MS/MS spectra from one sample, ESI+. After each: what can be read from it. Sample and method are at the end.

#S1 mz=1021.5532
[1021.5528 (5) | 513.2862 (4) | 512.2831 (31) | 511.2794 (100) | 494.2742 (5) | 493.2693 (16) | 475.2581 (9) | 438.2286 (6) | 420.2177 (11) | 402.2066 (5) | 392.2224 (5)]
Composition C58H77N4O12+; not identified further. Estimated probability 0.96. RT = 587 s.
Assigned peaks: m/z 392.2224 C25H30NO3+; m/z 438.2286 C26H32NO5+; m/z 475.2581 C29H35N2O4+; m/z 511.2794 C29H39N2O6+; m/z 1021.5528 C58H77N4O12+ (precursor)

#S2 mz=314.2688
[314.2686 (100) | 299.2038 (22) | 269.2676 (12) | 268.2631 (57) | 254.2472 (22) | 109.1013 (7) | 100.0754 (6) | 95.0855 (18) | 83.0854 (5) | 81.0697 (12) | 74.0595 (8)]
Composition C18H36NO3+; not identified further. Estimated probability 0.99. RT = 654 s.
Assigned peaks: m/z 74.0595 C3H8NO+; m/z 81.0697 C6H9+; m/z 83.0854 C6H11+; m/z 95.0855 C7H11+; m/z 100.0754 C5H10NO+; m/z 109.1013 C8H13+; m/z 254.2472 C16H32NO+ (loss of C2H4O2); m/z 268.2631 C17H34NO+ (loss of CH2O2); m/z 314.2686 C18H36NO3+ (precursor)

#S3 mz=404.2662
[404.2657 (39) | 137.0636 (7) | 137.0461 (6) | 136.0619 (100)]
Likely formula C21H33N5O3 ([M+H]+, ion C21H34N5O3+). Class: Imidazopyrimidines. Estimated probability 0.98. RT = 559 s.
Assigned peaks: m/z 136.0619 C5H6N5+; m/z 137.0461 C5H5N4O+; m/z 404.2657 C21H34N5O3+ (precursor)
Possible structures for C21H33N5O3 [M+H]+ (probability): O=C(O)CCCCCCCCCCCCCCC(=O)Nc1ncnc2nc[nH]c12 (in silico) 20%; none of these 80%

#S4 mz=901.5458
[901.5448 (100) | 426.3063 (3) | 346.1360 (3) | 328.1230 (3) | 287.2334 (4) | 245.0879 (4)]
No annotation. RT = 540 s

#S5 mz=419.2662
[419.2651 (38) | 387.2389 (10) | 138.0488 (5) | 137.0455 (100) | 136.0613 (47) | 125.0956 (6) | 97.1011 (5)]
Unassigned. RT = 647 s

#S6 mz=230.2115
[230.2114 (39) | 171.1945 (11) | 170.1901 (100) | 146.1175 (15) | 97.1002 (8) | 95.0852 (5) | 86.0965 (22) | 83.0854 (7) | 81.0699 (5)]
Likely formula C13H27NO2 ([M+H]+, ion C13H28NO2+). Class: Carboxylic acids and derivatives. Estimated probability 0.94. RT = 570 s.
Assigned peaks: m/z 81.0699 C6H9+; m/z 83.0854 C6H11+; m/z 86.0965 C5H12N+; m/z 95.0852 C7H11+; m/z 97.1002 C7H13+; m/z 146.1175 C7H16NO2+ (loss of C6H12); m/z 170.1901 C11H24N+ (loss of C2H4O2); m/z 230.2114 C13H28NO2+ (precursor)

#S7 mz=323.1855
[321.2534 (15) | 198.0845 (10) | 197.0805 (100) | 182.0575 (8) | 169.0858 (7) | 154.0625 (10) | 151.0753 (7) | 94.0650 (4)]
Likely formula C18H26O5 ([M+H]+, ion C18H27O5+). Estimated probability 0.94. RT = 596 s.
Assigned peaks: m/z 151.0753 C9H11O2+; m/z 154.0625 C8H10O3+•; m/z 169.0858 C9H13O3+; m/z 197.0805 C10H13O4+
Possible structures for C18H26O5 [M+H]+ (probability): COC1=C(OC)C(=O)C(CCCCCCCCC=O)=C(C)C1=O 33%; COc1c(O)c(C)c(CC=C(C)CCCC(C)=O)c(O)c1OC (in silico) 5%; 4-methyl-6-(2,3,4,5-tetramethoxy-6-methylphenyl)hex-4-enal, COc1c(C)c(CC=C(C)CCC=O)c(OC)c(OC)c1OC 4%; none of these 58%

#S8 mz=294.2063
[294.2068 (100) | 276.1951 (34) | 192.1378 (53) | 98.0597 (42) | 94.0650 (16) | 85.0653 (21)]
Likely formula C17H27NO3 ([M+H]+, ion C17H28NO3+). Estimated probability 0.89. RT = 686 s.
Assigned peaks: m/z 85.0653 C5H9O+; m/z 94.0650 C6H8N+; m/z 98.0597 C5H8NO+; m/z 192.1378 C12H18NO+; m/z 276.1951 C17H26NO2+ (loss of H2O); m/z 294.2068 C17H28NO3+ (precursor)
Possible structures for C17H27NO3 [M+H]+ (probability): CC(C)(C)c1ccc(C(C)(C)O)c(=O)n1CC1CCCO1 12%; 2-[methyl(oxan-4-yl)amino]-1-(4-propoxyphenyl)ethanol, CCCOc1ccc(C(O)CN(C)C2CCOCC2)cc1 3%; none of these 85%

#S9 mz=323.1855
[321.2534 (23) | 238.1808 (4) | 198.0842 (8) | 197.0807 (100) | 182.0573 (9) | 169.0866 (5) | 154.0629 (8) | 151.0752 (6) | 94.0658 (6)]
Likely formula C18H26O5 ([M+H]+, ion C18H27O5+). Estimated probability 0.94. RT = 574 s.
Assigned peaks: m/z 151.0752 C9H11O2+; m/z 169.0866 C9H13O3+; m/z 197.0807 C10H13O4+
Possible structures for C18H26O5 [M+H]+ (probability): COC1=C(OC)C(=O)C(CCCCCCCCC=O)=C(C)C1=O 33%; COc1c(O)c(C)c(CC=C(C)CCCC(C)=O)c(O)c1OC (in silico) 5%; 4-methyl-6-(2,3,4,5-tetramethoxy-6-methylphenyl)hex-4-enal, COc1c(C)c(CC=C(C)CCC=O)c(OC)c(OC)c1OC 4%; none of these 58%

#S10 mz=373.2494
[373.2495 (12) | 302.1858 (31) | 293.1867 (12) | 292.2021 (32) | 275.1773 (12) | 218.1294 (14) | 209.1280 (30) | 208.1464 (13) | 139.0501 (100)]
No confident match or formula. RT = 617 s

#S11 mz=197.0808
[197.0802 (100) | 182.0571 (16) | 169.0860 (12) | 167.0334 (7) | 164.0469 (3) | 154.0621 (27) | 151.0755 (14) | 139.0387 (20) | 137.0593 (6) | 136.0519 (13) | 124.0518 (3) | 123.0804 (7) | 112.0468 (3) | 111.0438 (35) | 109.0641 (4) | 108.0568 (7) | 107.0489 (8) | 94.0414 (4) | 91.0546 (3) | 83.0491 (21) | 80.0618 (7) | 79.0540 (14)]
Composition C10H13O4+; not identified further. Estimated probability 1.00. RT = 599 s.
Assigned peaks: m/z 79.0540 C6H7+; m/z 83.0491 C5H7O+; m/z 91.0546 C7H7+; m/z 94.0414 C6H6O+•; m/z 107.0489 C7H7O+ (loss of C3H6O3); m/z 108.0568 C7H8O+•; m/z 109.0641 C7H9O+ (loss of C3H4O3); m/z 111.0438 C6H7O2+ (loss of C4H6O2); m/z 123.0804 C8H11O+ (loss of C2H2O3); m/z 136.0519 C8H8O2+•; m/z 137.0593 C8H9O2+ (loss of C2H4O2); m/z 139.0387 C7H7O3+ (loss of C3H6O); m/z 151.0755 C9H11O2+ (loss of CH2O2); m/z 154.0621 C8H10O3+•; m/z 167.0334 C8H7O4+ (loss of C2H6); m/z 169.0860 C9H13O3+ (loss of CO); m/z 182.0571 C9H10O4+•; m/z 197.0802 C10H13O4+ (precursor)

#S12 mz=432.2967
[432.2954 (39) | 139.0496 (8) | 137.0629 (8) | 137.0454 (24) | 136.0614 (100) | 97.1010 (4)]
Likely formula C23H37N5O3 ([M+H]+, ion C23H38N5O3+). Class: Imidazopyrimidines. Estimated probability 0.94. RT = 669 s.
Assigned peaks: m/z 97.1010 C7H13+; m/z 136.0614 C5H6N5+; m/z 137.0454 C5H5N4O+; m/z 432.2954 C23H38N5O3+ (precursor)
Possible structures for C23H37N5O3 [M+H]+ (probability): O=C(O)CCCCCCCCCCCCCCCCC(=O)Nc1ncnc2nc[nH]c12 (in silico) 13%; 9-(6-aminopurin-9-yl)-8-oxooctadecanoic acid, CCCCCCCCCC(C(=O)CCCCCCC(=O)O)n1cnc2c(N)ncnc21 5%; 10-(6-aminopurin-9-yl)-8-oxooctadecanoic acid, CCCCCCCCC(CC(=O)CCCCCCC(=O)O)n1cnc2c(N)ncnc21 3%; none of these 79%

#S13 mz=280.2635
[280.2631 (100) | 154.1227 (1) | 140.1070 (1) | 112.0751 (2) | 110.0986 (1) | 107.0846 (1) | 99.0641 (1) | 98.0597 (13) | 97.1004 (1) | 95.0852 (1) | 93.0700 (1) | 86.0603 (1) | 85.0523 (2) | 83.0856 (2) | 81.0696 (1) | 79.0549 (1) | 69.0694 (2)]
Composition C18H34NO+; not identified further. Estimated probability 0.99. RT = 654 s.
Assigned peaks: m/z 69.0694 C5H9+; m/z 79.0549 C6H7+; m/z 81.0696 C6H9+; m/z 83.0856 C6H11+; m/z 86.0603 C4H8NO+; m/z 93.0700 C7H9+; m/z 95.0852 C7H11+; m/z 97.1004 C7H13+; m/z 98.0597 C5H8NO+; m/z 107.0846 C8H11+; m/z 112.0751 C6H10NO+; m/z 140.1070 C8H14NO+; m/z 154.1227 C9H16NO+; m/z 280.2631 C18H34NO+ (precursor)
Possible structures for C18H33NO [M+H]+ (probability): CCCCCCC=CCCCCCCCC1=NCCO1 (in silico) 15%; none of these 85%

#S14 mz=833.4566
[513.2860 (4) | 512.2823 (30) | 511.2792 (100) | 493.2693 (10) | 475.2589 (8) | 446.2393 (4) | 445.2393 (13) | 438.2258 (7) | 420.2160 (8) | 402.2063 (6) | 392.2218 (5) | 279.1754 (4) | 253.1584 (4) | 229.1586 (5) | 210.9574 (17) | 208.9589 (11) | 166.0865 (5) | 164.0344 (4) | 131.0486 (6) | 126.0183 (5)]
No annotation. RT = 599 s

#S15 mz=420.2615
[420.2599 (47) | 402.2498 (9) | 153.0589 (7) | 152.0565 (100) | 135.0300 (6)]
Likely formula C21H33N5O4 ([M+H]+, ion C21H34N5O4+). Class: Imidazopyrimidines. Estimated probability 0.92. RT = 542 s.
Assigned peaks: m/z 135.0300 C5H3N4O+; m/z 152.0565 C5H6N5O+; m/z 402.2498 C21H32N5O3+ (loss of H2O); m/z 420.2599 C21H34N5O4+ (precursor)
Possible structures for C21H33N5O4 [M+H]+ (probability): O=C(O)CCCCCCCCCCCCCCC(=O)Nc1nc2[nH]cnc2c(=O)[nH]1 (in silico) 23%; none of these 77%

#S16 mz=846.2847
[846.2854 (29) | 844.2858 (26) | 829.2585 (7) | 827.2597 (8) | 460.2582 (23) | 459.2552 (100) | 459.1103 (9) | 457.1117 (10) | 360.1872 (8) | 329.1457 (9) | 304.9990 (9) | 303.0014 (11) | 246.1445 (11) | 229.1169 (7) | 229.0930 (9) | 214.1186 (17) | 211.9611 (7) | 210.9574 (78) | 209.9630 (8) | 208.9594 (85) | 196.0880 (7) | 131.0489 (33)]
Unassigned. RT = 618 s

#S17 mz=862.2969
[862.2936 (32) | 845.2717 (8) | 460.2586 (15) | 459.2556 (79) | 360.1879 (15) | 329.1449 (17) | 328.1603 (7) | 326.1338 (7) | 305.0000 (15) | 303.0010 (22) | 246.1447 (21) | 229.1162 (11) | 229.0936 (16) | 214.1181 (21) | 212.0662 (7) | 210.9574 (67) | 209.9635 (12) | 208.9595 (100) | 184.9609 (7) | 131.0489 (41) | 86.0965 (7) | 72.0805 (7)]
Likely formula C38H52BrN7O11 ([M+H]+, ion C38H53BrN7O11+). Estimated probability 0.94. RT = 582 s.
Assigned peaks: m/z 72.0805 C4H10N+; m/z 86.0965 C5H12N+; m/z 131.0489 C9H7O+; m/z 208.9595 C9H6BrO+; m/z 212.0662 C8H10N3O4+; m/z 214.1181 C9H16N3O3+; m/z 229.0936 C8H13N4O4+; m/z 229.1162 C8H15N5O3+•; m/z 246.1447 C10H20N3O4+; m/z 845.2717 C38H50BrN6O11+ (loss of NH3); m/z 862.2936 C38H53BrN7O11+ (precursor)

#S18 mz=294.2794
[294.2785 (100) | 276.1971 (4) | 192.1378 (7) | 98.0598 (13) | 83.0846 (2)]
Composition C19H36NO+; not identified further. Estimated probability 0.98. RT = 687 s.
Assigned peaks: m/z 83.0846 C6H11+; m/z 98.0598 C5H8NO+; m/z 294.2785 C19H36NO+ (precursor)
Possible structures for C19H35NO [M+H]+ (probability): N-(7-methyltridecan-7-yl)pent-4-ynamide, C#CCCC(=O)NC(C)(CCCCCC)CCCCCC 17%; 2-methylidene-4-pentadecyl-3H-1,3-oxazole, C=C1NC(CCCCCCCCCCCCCCC)=CO1 3%; none of these 80%

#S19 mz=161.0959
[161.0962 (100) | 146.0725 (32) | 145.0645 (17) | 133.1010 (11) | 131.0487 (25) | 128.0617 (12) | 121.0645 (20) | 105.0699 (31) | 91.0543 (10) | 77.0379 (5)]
Composition C11H13O+; not identified further. Estimated probability 1.00. RT = 608 s.
Assigned peaks: m/z 77.0379 C6H5+ (loss of C5H8O); m/z 91.0543 C7H7+ (loss of C4H6O); m/z 105.0699 C8H9+ (loss of C3H4O); m/z 121.0645 C8H9O+ (loss of C3H4); m/z 128.0617 C10H8+•; m/z 131.0487 C9H7O+ (loss of C2H6); m/z 133.1010 C10H13+ (loss of CO); m/z 145.0645 C10H9O+ (loss of CH4); m/z 146.0725 C10H10O+•; m/z 161.0962 C11H13O+ (precursor)
Possible structures (probability): 2,8-dimethyl-3,4-dihydro-2H-chromen-4-ol, Cc1cccc2c1OC(C)CC2O as [M+H-H2O]+ 4%; 2,6-dimethyl-2H-chromene, Cc1ccc2c(c1)C=CC(C)O2 as [M+H]+ 3%; 2,7-dimethyl-2H-chromene, Cc1ccc2c(c1)OC(C)C=C2 as [M+H]+ 3%; Cc1ccc2c(c1)C(O)C(C)CO2 as [M+H-H2O]+ (in silico) 3%; none of these 87%

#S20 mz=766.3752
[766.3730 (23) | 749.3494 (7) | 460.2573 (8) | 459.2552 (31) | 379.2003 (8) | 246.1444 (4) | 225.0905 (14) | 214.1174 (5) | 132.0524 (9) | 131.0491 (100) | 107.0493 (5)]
Likely formula C38H51N7O10 ([M+H]+, ion C38H52N7O10+). Class: Peptidomimetics. Estimated probability 0.98. RT = 581 s.
Assigned peaks: m/z 107.0493 C7H7O+; m/z 131.0491 C9H7O+; m/z 225.0905 C15H13O2+; m/z 246.1444 C10H20N3O4+; m/z 459.2552 C19H35N6O7+; m/z 749.3494 C38H49N6O10+ (loss of NH3); m/z 766.3730 C38H52N7O10+ (precursor)
Possible structures for C38H51N7O10 [M+H]+ (probability): Alterochromide A', CC(C)CC1NC(=O)C(CC(N)=O)NC(=O)C(CC(N)=O)NC(=O)C(C(C)C)NC(=O)C(NC(=O)C=CC=CC=CC=Cc2ccc(O)cc2)C(C)OC1=O 9%; Alterochromide A, CCC(C)C1NC(=O)C(CC(N)=O)NC(=O)C(CC(N)=O)NC(=O)C(C(C)C)NC(=O)C(NC(=O)C=CC=CC=CC=Cc2ccc(O)cc2)C(C)OC1=O 3%; none of these 88%

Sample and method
Species: Pseudoalteromonas
Instrument: impact II
Material: bacterial culture from coral isolate
Extract: fresh (wet) material
